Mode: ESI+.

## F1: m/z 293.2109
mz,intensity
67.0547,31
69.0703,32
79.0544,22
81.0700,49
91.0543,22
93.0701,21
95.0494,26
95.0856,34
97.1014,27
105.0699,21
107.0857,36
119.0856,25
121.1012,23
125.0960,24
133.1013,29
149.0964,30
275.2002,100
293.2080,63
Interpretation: Lipid FA 18:2;O3 (C18H32O5, [M+H-2H2O]+), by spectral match. Eluted at 4.2 min.
Peak formulas, by exact mass: 67.0547: C5H7+; 69.0703: C5H9+; 79.0544: C6H7+; 81.0700: C6H9+; 91.0543: C7H7+; 93.0701: C7H9+; 95.0494: C6H7O+; 95.0856: C7H11+; 97.1014: C7H13+; 105.0699: C8H9+; 107.0857: C8H11+; 119.0856: C9H11+; 121.1012: C9H13+; 125.0960: C8H13O+; 133.1013: C10H13+; 149.0964: C10H13O+; 275.2002: C18H27O2+; 293.2080: C18H29O3+ precursor

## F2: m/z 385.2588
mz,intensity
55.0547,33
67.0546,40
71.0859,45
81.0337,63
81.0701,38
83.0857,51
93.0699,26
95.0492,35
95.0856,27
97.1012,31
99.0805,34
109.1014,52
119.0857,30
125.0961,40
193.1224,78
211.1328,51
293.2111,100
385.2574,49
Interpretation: The ion is C21H37O6+. Eluted at 4.3 min.
Peak formulas, by exact mass: 55.0547: C4H7+; 67.0546: C5H7+; 71.0859: C5H11+; 81.0337: C5H5O+; 81.0701: C6H9+; 83.0857: C6H11+; 93.0699: C7H9+; 95.0492: C6H7O+; 95.0856: C7H11+; 97.1012: C7H13+; 99.0805: C6H11O+; 109.1014: C8H13+; 119.0857: C9H11+; 125.0961: C8H13O+; 193.1224: C12H17O2+; 211.1328: C12H19O3+; 293.2111: C18H29O3+; 385.2574: C21H37O6+ precursor

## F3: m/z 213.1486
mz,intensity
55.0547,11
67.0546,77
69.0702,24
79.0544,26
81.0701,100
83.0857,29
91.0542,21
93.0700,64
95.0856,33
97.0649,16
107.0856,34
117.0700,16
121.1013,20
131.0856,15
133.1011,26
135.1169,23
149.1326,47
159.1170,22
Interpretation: The ion is C12H21O3+. Eluted at 4.4 min.
Peak formulas, by exact mass: 55.0547: C4H7+; 67.0546: C5H7+; 69.0702: C5H9+; 79.0544: C6H7+; 81.0701: C6H9+; 83.0857: C6H11+; 91.0542: C7H7+; 93.0700: C7H9+; 95.0856: C7H11+; 97.0649: C6H9O+; 107.0856: C8H11+; 117.0700: C9H9+; 121.1013: C9H13+; 131.0856: C10H11+; 133.1011: C10H13+; 135.1169: C10H15+; 149.1326: C11H17+; 159.1170: C12H15+

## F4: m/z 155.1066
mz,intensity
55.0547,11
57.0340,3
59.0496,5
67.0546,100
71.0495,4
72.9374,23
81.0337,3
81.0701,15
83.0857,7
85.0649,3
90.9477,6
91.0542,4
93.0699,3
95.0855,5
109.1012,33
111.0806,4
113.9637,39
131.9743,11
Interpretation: The ion is C9H15O2+. Eluted at 4.4 min.
Peak formulas, by exact mass: 55.0547: C4H7+; 59.0496: C3H7O+; 67.0546: C5H7+; 81.0701: C6H9+; 83.0857: C6H11+; 91.0542: C7H7+; 95.0855: C7H11+; 109.1012: C8H13+

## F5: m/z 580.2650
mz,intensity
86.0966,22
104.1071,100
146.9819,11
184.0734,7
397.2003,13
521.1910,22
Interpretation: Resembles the [M+Na]+ spectrum of LPC 10:0 (m/z 434.2278); the precursor differs by +C9H6O2. So [M+Na]+ of C27H44NO9P. Treat the relationship as a lead only. Eluted at 4.1 min.
Peak formulas, by exact mass: 86.0966: C5H12N+; 104.1071: C5H14NO+; 146.9819: C2H5NaO4P+; 521.1910: C24H35NaO9P+

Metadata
Species: Mus musculus
Mass spectrometer: Q Exactive
Preparation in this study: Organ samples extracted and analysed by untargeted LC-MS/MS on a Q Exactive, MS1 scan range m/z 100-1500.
Material: heart
Sex: female
Study: ABX 3D Mouse Plates 22-28
